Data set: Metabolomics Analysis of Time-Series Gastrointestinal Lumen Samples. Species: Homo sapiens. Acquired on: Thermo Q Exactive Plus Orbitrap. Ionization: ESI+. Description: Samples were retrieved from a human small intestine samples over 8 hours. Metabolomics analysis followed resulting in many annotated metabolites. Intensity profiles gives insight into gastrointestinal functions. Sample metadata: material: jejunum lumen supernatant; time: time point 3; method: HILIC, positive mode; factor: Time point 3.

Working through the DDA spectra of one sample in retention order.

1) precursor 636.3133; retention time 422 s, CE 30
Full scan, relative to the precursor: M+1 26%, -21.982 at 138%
66.051 | 1%; 158.051 | 1%
168.971 | 1%; 180.115 | 1%
237.123 | 1%; 276.281 | 1%
295.117 | 6%; 341.123 | 2% = C15H18N4NaO4+
394.188 | 8% = C21H24N5O3+; 440.191 | 9% = C20H27N5NaO5+
520.220 | 5% = C27H30N5O6+; 537.245 | 33% = C25H34N6NaO6+ (loss of C5H9NO)
619.289 | 4%; 636.313 | 100% = C30H43N7NaO7+ (precursor)
Annotation: Ion C30H43N7NaO7+, likely [M+Na]+ of C30H43N7O7; structure open. Class: Polypeptides. Estimated probability 0.93.
Possible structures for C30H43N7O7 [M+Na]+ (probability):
  CC(C)C(NC(=O)C1CCCN1C(=O)C(NC(=O)C(Cc1c[nH]c2ccccc12)NC(=O)C(N)CC(N)=O)C(C)C)C(=O)O (in silico): 0.17
  other: 0.83

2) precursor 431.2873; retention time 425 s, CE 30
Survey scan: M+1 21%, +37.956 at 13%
69.070 | 3%; 72.081 | 42% = C4H10N+
86.097 | 100% = C5H12N+; 185.166 | 12% = C10H21N2O+
199.181 | 56% = C11H23N2O+; 205.119 | 42% = C8H17N2O4+
213.161 | 8%; 227.176 | 75% = C12H23N2O2+
326.246 | 12%; 413.286 | 3%
Annotation: Ion C20H39N4O6+, likely [M+H]+ of C20H38N4O6; structure open. Class: Polypeptides. Estimated probability 1.00.

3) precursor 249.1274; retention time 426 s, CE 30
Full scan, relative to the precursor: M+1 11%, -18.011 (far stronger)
56.050 | 28% = C3H6N+; 61.011 | 7% = C2H5S+
72.081 | 4% = C4H10N+ valine immonium; 74.060 | 4% = C3H8NO+
104.053 | 100% = C4H10NS+ (*C(N)CCSC); 118.087 | 4% = C5H12NO2+ (*NC(C(=O)O)C(C)C)
158.101 | 2% = C8H16NS+ (loss of C2H5NO3); 201.124 | 11% = C9H17N2O3+ (loss of CH4S)
203.122 | 3% = C9H19N2OS+ (loss of CH2O2); 249.128 | 13% = C10H21N2O3S+ (precursor)
Annotation: [M+H]+ of met-val (C10H20N2O3S); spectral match. CSCCC(N)C(=O)NC(C(=O)O)C(C)C. (Organic acids and derivatives / Carboxylic acids and derivatives)

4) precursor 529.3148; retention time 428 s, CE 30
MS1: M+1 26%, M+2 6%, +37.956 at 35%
86.097 | 29% = C5H12N+; 110.072 | 26% = C5H8N3+
120.081 | 19% = C8H10N+; 156.077 | 100% = C6H10N3O2+
233.165 | 26% = C14H21N2O+; 251.151 | 6% = C12H19N4O2+
261.160 | 14% = C15H21N2O2+; 269.162 | 32% = C12H21N4O3+
529.314 | 39% = C27H41N6O5+ (precursor)
Annotation: Ion formula C27H41N6O5+; adduct and structure open. Class: Polypeptides. Estimated probability 1.00.

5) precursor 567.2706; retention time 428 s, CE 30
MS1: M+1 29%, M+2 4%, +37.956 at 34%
63.027 | 3%; 122.070 | 1%
229.155 | 2% = C11H21N2O3+; 430.211 | 30% = C21H33KN3O4+
430.264 | 1%; 546.891 | 1%
555.057 | 1%; 567.271 | 100% = C27H40KN6O5+ (precursor)
Annotation: Ion C27H40KN6O5+, likely [M+K]+ of C27H40N6O5; structure open. This ion alone may not settle the call. Estimated probability 0.91.

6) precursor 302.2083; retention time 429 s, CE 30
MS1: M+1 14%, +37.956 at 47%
72.081 | 54% = C4H10N+; 86.097 | 35% = C5H12N+
132.102 | 11% = C6H14NO2+; 143.118 | 100% = C7H15N2O+
171.113 | 45% = C8H15N2O2+; 185.165 | 3%
189.124 | 3%; 199.181 | 8% = C11H23N2O+
218.076 | 8%; 227.176 | 2%
231.171 | 4% = C11H23N2O3+ (loss of C3H5NO); 302.207 | 2% = C14H28N3O4+ (precursor)
Annotation: Ion C14H28N3O4+, likely [M+H]+ of C14H27N3O4; structure open. Estimated probability 0.98.
Possible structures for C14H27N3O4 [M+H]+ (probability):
  Ala-Val-Ile, CCC(C)C(NC(=O)C(NC(=O)C(C)N)C(C)C)C(=O)O: 0.17
  Ala-Val-Leu, CC(C)CC(NC(=O)C(NC(=O)C(C)N)C(C)C)C(=O)O: 0.12
  other: 0.71

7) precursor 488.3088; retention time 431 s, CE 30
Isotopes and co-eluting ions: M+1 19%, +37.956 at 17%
62.044 | 6%; 74.060 | 22% = C3H8NO+
86.097 | 94% = C5H12N+; 89.026 | 5%
116.893 | 5%; 147.044 | 6% = C9H7O2+
157.134 | 90% = C8H17N2O+; 169.133 | 6% = C9H17N2O+
185.129 | 87% = C9H17N2O2+; 187.144 | 100% = C9H19N2O2+
197.129 | 28% = C10H17N2O2+; 203.139 | 32% = C9H19N2O3+
215.139 | 81% = C10H19N2O3+; 268.167 | 90% = C13H22N3O3+
286.177 | 92% = C13H24N3O4+; 304.187 | 33% = C13H26N3O5+
353.256 | 31% = C18H33N4O3+; 381.251 | 54% = C19H33N4O4+
399.260 | 22%; 470.296 | 21%
Annotation: Ion C22H42N5O7+, likely [M+H]+ of C22H41N5O7; structure open. Class: Carboxylic acids and derivatives. Estimated probability 0.99.
Possible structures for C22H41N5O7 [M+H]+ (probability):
  CC(C)CC(NC(=O)C(C)N)C(=O)NC(C(=O)NC(CC(C)C)C(=O)NC(C)C(=O)O)C(C)O (in silico): 0.12
  other: 0.88

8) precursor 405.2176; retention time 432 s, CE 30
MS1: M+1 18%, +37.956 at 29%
86.097 | 100% = C5H12N+; 104.053 | 2%
127.087 | 46% = C6H11N2O+; 175.090 | 45% = C7H15N2OS+
203.085 | 42%; 203.140 | 44% = C9H19N2O3+
217.138 | 6% = C10H21N2OS+; 229.050 | 8%
316.170 | 9% = C14H26N3O3S+ (loss of C3H7NO2)
Annotation: Ion C17H33N4O5S+, likely [M+H]+ of C17H32N4O5S; structure open. Class: Polypeptides. Estimated probability 0.99.
